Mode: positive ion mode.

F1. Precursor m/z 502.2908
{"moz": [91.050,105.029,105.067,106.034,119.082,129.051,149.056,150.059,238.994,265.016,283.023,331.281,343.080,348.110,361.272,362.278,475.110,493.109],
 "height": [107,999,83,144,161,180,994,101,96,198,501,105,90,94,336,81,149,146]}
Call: [M+H]+ of LPE 20:4, C25H44NO7P (rule-based lipid annotation). Eluted at 384 s.
Peak formulas, by exact mass: 361.272 = C23H37O3+

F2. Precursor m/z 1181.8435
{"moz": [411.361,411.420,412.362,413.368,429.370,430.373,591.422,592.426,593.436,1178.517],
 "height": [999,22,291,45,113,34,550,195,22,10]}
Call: Composition C70H117O14+; not identified further. Class: Steroids and steroid derivatives. (p = 0.92). Eluted at 496 s.
Peak formulas, by exact mass: 411.361 = C29H47O+; 429.370 = C29H49O2+

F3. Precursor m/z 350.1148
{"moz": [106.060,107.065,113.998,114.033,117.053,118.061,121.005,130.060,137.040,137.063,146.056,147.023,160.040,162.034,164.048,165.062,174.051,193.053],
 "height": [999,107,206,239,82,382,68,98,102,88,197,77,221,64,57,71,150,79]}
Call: C16H19N3O4S, [M+H]+: Ampicillin or an isomer (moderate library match). CC1(C)SC2C(NC(=O)C(N)c3ccccc3)C(=O)N2C1C(=O)O. Eluted at 184 s.
Peak formulas, by exact mass: 118.061 = C3H8N3O2+; 130.060 = C4H8N3O2+; 146.056 = C4H8N3O3+; 174.051 = C5H8N3O4+

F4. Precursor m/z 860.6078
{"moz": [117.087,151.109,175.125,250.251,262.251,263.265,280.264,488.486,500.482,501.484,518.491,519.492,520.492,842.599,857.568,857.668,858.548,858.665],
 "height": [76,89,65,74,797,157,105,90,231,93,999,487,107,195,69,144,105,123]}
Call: [M+H]+ of Hex2Cer 34:2;O2, C46H85NO13. (p = 0.91). Eluted at 576 s.
Peak formulas, by exact mass: 250.251 = C17H32N+; 262.251 = C18H32N+; 500.482 = C34H62NO+; 518.491 = C34H64NO2+; 842.599 = C46H84NO12+ loss of H2O

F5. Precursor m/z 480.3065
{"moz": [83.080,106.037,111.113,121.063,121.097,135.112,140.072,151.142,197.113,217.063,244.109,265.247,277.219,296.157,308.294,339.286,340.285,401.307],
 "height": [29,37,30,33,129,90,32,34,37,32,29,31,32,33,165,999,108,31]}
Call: Lipid: LPE 18:1 (C23H46NO7P, [M+H]+). Eluted at 404 s.
Peak formulas, by exact mass: 308.294 = C20H38NO+; 340.285 = C20H38NO3+

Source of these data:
Sample origin: Homo sapiens
MS platform: maXis
Study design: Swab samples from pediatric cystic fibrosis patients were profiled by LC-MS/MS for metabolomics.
Method: maXis LC-MS/MS
Clinical group: pediatric cystic fibrosis
Title: Pediatric CF samples
MassIVE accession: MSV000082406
